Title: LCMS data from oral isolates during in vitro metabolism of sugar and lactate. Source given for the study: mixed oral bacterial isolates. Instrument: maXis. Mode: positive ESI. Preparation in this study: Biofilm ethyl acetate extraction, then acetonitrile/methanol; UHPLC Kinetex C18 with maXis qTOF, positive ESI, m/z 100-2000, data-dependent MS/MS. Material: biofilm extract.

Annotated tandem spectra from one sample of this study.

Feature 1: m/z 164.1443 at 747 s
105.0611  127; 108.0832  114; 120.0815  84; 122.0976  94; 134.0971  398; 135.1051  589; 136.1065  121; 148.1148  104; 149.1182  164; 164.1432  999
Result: Ion C11H18N+, likely [M+H]+ of C11H17N; structure open. Class: Pyridines and derivatives. Estimated probability 0.97.
Peak formulas, by exact mass: 120.0815 C8H10N+ (C3H8 lost) | 122.0976 C8H12N+ (C3H6 lost) | 134.0971 C9H12N+ (C2H6 lost) | 164.1432 C11H18N+ precursor

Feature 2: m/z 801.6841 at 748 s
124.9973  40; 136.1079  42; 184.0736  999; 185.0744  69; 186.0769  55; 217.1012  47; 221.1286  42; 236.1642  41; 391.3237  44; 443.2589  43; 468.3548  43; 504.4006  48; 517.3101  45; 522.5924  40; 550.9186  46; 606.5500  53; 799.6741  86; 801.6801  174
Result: [M+H]+ of SM 41:1;O2, C46H93N2O6P (rule-based lipid annotation).
Peak formulas, by exact mass: 124.9973 C4HN2O3+ | 217.1012 C17H13+ | 236.1642 C14H22NO2+ | 522.5924 C36H76N+ | 801.6801 C46H94N2O6P+ precursor

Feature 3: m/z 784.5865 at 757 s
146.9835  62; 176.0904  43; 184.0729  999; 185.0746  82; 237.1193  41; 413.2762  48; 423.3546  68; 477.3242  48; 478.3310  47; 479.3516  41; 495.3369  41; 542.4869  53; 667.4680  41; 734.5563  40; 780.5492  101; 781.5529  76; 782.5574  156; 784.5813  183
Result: The ion is C42H84NNaO8P+. Class: Glycerophospholipids. Another ion of the same compound would help confirm this. Estimated probability 0.97.
Peak formulas, by exact mass: 146.9835 C4H4O4P+ | 176.0904 C7H14NO4+ | 667.4680 C36H69NaO7P+ | 784.5813 C42H84NNaO8P+ precursor

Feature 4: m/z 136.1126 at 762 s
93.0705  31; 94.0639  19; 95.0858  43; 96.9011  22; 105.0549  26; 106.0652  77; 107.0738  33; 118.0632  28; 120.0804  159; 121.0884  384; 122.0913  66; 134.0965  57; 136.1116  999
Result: The ion is C9H14N+. Class: Pyridines and derivatives. Estimated probability 1.00.
Peak formulas, by exact mass: 93.0705 C7H9+ (C2H5N lost) | 94.0639 C6H8N+ (C3H6 lost) | 95.0858 C7H11+ (C2H3N lost) | 106.0652 C7H8N+ (C2H6 lost) | 120.0804 C8H10N+ (CH4 lost) | 136.1116 C9H14N+ precursor

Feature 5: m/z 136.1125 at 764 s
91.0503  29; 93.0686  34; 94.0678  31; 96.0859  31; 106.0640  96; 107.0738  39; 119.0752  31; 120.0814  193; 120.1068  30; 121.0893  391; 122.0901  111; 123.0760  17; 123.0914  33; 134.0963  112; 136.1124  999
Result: The ion is C9H14N+. Class: Pyridines and derivatives. Estimated probability 1.00.
Peak formulas, by exact mass: 93.0686 C7H9+ (C2H5N lost) | 106.0640 C7H8N+ (C2H6 lost) | 120.0814 C8H10N+ (CH4 lost) | 136.1124 C9H14N+ precursor

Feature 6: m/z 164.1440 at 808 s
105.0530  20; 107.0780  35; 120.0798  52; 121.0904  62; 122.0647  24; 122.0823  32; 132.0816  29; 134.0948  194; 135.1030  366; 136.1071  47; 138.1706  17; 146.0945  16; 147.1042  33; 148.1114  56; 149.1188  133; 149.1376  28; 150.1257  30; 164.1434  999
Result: Ion C11H18N+, likely [M+H]+ of C11H17N; structure open. Estimated probability 0.98.
Peak formulas, by exact mass: 120.0798 C8H10N+ (C3H8 lost) | 134.0948 C9H12N+ (C2H6 lost) | 148.1114 C10H14N+ (CH4 lost) | 150.1257 C10H16N+ (CH2 lost) | 164.1434 C11H18N+ precursor

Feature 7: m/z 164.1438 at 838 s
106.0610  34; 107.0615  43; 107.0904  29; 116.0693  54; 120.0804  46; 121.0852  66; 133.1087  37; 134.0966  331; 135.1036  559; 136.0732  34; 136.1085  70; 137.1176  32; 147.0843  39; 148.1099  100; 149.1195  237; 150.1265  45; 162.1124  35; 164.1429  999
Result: Ion C11H18N+, likely [M+H]+ of C11H17N; structure open. Estimated probability 0.95.
Peak formulas, by exact mass: 120.0804 C8H10N+ (C3H8 lost) | 134.0966 C9H12N+ (C2H6 lost) | 148.1099 C10H14N+ (CH4 lost) | 150.1265 C10H16N+ (CH2 lost) | 164.1429 C11H18N+ precursor
